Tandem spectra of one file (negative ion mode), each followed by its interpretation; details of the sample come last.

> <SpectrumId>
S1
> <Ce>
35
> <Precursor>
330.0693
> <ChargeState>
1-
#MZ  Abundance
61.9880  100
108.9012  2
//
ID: Formula only (level 4): ion C10H12N5O8-; adduct uncertain. Observed at 3.7 min.

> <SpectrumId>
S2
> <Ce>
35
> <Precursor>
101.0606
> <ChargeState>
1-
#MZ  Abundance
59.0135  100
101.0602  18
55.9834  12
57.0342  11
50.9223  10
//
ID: Ion C5H9O2-, likely [M-H]- of C5H10O2; structure open. Confidence 0.95. Observed at 3.4 min.
Structure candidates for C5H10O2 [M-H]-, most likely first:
  Propyl acetate, CCCOC(C)=O: 0.10
  Isopropyl acetate, CC(=O)OC(C)C: 0.06
  Methyl butyrate, CCCC(=O)OC: 0.04
  something else: 0.80
Peak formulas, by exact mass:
  101.0602 = C5H9O2- (precursor)
  59.0135 = C2H3O2- (loss of C3H6)
  57.0342 = C3H5O- (loss of C2H4O)

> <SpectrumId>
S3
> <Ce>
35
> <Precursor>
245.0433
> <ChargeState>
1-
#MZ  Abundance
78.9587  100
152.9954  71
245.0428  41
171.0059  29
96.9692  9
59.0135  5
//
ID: Ion formula C6H14O8P-; adduct and structure open. Confidence 1.00. Observed at 3.8 min.
Peak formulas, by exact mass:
  245.0428 = C6H14O8P- (precursor)
  171.0059 = C3H8O6P- (loss of C3H6O2)
  152.9954 = C3H6O5P- (loss of C3H8O3)
  96.9692 = H2O4P-
  78.9587 = O3P-
  59.0135 = C2H3O2-

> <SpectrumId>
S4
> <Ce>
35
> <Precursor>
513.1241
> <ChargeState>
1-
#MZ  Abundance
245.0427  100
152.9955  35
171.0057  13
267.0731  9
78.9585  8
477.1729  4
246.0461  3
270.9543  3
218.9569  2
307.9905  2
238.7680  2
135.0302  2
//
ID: Formula C16H27N4O13P ([M-H]-), rings plus double bonds: 6. No structure assigned. Observed at 3.7 min.
Peak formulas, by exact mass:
  267.0731 = C10H11N4O5-
  245.0427 = C6H14O8P-
  171.0057 = C3H8O6P-
  152.9955 = C3H6O5P-
  78.9585 = O3P-

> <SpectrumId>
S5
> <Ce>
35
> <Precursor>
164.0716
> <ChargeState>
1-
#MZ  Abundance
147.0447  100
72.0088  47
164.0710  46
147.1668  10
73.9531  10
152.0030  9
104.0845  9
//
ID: Ion C9H10NO2-, likely [M-H]- of C9H11NO2; structure open. Confidence 0.99. Observed at 3.4 min.
Structure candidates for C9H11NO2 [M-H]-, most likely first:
  Phenylalanine, NC(Cc1ccccc1)C(=O)O: 0.45
  something else: 0.55
Peak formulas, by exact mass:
  164.0710 = C9H10NO2- (precursor)
  147.0447 = C9H7O2- (loss of NH3)
  72.0088 = C2H2NO2- (loss of C7H8)

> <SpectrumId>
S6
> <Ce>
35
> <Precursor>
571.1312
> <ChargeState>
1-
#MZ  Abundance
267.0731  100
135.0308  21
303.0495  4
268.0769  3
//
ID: Ion formula C20H24ClN8O10-; adduct and structure open. Another ion of the same compound would help confirm this. Confidence 0.97. Observed at 3.5 min.
Peak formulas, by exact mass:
  135.0308 = C5H3N4O-

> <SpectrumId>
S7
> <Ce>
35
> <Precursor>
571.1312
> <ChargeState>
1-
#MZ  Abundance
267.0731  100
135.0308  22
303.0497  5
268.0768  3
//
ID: Ion formula C20H24ClN8O10-; adduct and structure open. Another ion of the same compound would help confirm this. Confidence 0.97. Observed at 3.4 min.
Peak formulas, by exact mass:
  135.0308 = C5H3N4O-

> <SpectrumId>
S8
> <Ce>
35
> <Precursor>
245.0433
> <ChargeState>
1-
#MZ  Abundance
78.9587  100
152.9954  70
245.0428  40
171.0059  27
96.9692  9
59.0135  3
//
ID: Ion formula C6H14O8P-; adduct and structure open. Confidence 1.00. Observed at 3.5 min.
Peak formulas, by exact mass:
  245.0428 = C6H14O8P- (precursor)
  171.0059 = C3H8O6P- (loss of C3H6O2)
  152.9954 = C3H6O5P- (loss of C3H8O3)
  96.9692 = H2O4P-
  78.9587 = O3P-

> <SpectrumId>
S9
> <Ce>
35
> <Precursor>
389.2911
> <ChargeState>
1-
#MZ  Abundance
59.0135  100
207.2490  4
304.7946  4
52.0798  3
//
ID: Ion formula C21H41O6-; adduct and structure open. Confidence 0.95. Observed at 3.5 min.
Peak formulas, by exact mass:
  59.0135 = C2H3O2-

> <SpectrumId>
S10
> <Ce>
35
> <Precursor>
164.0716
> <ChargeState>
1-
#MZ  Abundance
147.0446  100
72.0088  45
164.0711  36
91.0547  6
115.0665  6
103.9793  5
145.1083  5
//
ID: Phenylalanine, NC(Cc1ccccc1)C(=O)O; C9H11NO2, [M-H]-. No standard was run. Confidence 0.97. Observed at 3.7 min.
Structure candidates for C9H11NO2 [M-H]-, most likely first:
  Phenylalanine, NC(Cc1ccccc1)C(=O)O: 0.97
  something else: 0.03
Peak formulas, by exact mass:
  164.0711 = C9H10NO2- (precursor)
  147.0446 = C9H7O2- (loss of NH3)
  91.0547 = C7H7- (piece *Cc1ccccc1)
  72.0088 = C2H2NO2- (loss of C7H8)

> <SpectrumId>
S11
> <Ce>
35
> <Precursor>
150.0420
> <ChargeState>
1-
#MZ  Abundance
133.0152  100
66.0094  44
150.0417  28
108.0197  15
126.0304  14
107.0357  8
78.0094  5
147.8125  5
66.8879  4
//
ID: Putatively guanine (C5H5N5O, [M-H]-): Nc1nc2nc[nH]c2c(=O)[nH]1. Compound class: Organoheterocyclic compounds / Imidazopyrimidines. Observed at 3.4 min.
Peak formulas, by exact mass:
  150.0417 = C5H4N5O- (precursor)
  108.0197 = C4H2N3O- (loss of CH2N2)
  107.0357 = C4H3N4- (loss of HNCO)
  78.0094 = C3N3- (loss of C2H4N2O)

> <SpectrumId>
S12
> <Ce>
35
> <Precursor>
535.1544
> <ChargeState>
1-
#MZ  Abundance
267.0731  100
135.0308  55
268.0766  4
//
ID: Ion formula C20H23N8O10-; adduct and structure open. Class: Purine nucleosides. Confidence 0.99. Observed at 3.7 min.
Peak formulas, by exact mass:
  135.0308 = C5H3N4O-

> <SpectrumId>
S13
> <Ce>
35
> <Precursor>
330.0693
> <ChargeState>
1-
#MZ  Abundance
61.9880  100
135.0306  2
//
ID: The ion is best explained as C10H12N5O8-. Observed at 3.4 min.

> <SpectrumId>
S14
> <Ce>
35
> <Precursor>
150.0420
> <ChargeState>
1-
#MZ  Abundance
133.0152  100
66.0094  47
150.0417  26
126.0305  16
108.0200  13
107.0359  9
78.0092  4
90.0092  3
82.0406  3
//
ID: [M-H]- of guanine (C5H5N5O); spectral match. Nc1nc2nc[nH]c2c(=O)[nH]1 Regioisomers cannot be ruled out by MS2. Belongs to Organoheterocyclic compounds > Imidazopyrimidines. Observed at 3.6 min.
Peak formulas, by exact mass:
  150.0417 = C5H4N5O- (precursor)
  108.0200 = C4H2N3O- (loss of CH2N2)
  107.0359 = C4H3N4- (loss of HNCO)
  90.0092 = C4N3- (loss of CH4N2O)
  82.0406 = C3H4N3- (loss of C2N2O)
  78.0092 = C3N3- (loss of C2H4N2O)

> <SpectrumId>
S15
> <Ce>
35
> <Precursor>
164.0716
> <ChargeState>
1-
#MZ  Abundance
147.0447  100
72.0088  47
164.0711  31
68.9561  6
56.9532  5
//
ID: Ion C9H10NO2-, likely [M-H]- of C9H11NO2; structure open. Confidence 0.98. Observed at 3.5 min.
Structure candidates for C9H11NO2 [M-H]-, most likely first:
  Phenylalanine, NC(Cc1ccccc1)C(=O)O: 0.32
  something else: 0.68
Peak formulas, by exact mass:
  164.0711 = C9H10NO2- (precursor)
  147.0447 = C9H7O2- (loss of NH3)
  72.0088 = C2H2NO2- (loss of C7H8)

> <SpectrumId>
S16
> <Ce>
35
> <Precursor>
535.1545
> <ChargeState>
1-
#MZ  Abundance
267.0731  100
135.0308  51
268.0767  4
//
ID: Ion formula C20H23N8O10-; adduct and structure open. Class: Purine nucleosides. Confidence 0.99. Observed at 3.5 min.
Peak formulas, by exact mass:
  135.0308 = C5H3N4O-

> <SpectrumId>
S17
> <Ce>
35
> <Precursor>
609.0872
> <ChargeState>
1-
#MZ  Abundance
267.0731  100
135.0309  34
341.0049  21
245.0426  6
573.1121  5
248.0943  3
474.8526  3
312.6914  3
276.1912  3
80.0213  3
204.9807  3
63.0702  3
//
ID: Unknown. Observed at 3.7 min.

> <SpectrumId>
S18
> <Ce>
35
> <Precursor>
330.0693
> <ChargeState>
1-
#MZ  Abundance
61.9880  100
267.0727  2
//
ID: Precursor ion composition C10H12N5O8-; no structure assigned. Observed at 3.5 min.

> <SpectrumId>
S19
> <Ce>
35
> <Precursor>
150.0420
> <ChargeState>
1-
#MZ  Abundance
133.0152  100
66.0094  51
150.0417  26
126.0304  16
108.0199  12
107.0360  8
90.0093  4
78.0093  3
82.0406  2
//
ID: C5H5N5O, seen as [M-H]-. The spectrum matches guanine, n1c(N)[nH]c(=O)c2[nH]cnc12 (MSI level 2). Class: Imidazopyrimidines. Observed at 3.7 min.
Peak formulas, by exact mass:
  150.0417 = C5H4N5O- (precursor)
  108.0199 = C4H2N3O- (loss of CH2N2)
  107.0360 = C4H3N4- (loss of HNCO)
  90.0093 = C4N3- (loss of CH4N2O)
  82.0406 = C3H4N3- (loss of C2N2O)
  78.0093 = C3N3- (loss of C2H4N2O)

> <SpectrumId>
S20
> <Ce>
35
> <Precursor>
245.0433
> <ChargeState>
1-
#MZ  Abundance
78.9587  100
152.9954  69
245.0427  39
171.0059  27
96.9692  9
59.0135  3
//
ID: Ion formula C6H14O8P-; adduct and structure open. Confidence 1.00. Observed at 3.7 min.
Peak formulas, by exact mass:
  245.0427 = C6H14O8P- (precursor)
  171.0059 = C3H8O6P- (loss of C3H6O2)
  152.9954 = C3H6O5P- (loss of C3H8O3)
  96.9692 = H2O4P-
  78.9587 = O3P-

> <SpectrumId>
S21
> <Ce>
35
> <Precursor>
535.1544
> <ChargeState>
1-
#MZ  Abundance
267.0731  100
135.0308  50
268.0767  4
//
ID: Ion formula C20H23N8O10-; adduct and structure open. Class: Purine nucleosides. Confidence 0.99. Observed at 3.5 min.
Peak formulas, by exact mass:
  135.0308 = C5H3N4O-

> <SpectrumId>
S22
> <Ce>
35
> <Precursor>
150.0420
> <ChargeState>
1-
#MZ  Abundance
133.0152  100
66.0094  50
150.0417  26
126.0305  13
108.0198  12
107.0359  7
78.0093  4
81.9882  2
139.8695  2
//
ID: Level 2: guanine | C5H5N5O | [M-H]- | Nc1nc2nc[nH]c2c(=O)[nH]1. Observed at 3.5 min.
Peak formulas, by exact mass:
  150.0417 = C5H4N5O- (precursor)
  108.0198 = C4H2N3O- (loss of CH2N2)
  107.0359 = C4H3N4- (loss of HNCO)
  78.0093 = C3N3- (loss of C2H4N2O)

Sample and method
Sample origin: Vibrio cholerae
Acquired on: Thermo Fusion Orbitrap
Strain: N16961 background
Material: bacterial cells
Method: hilic neg
Dataset: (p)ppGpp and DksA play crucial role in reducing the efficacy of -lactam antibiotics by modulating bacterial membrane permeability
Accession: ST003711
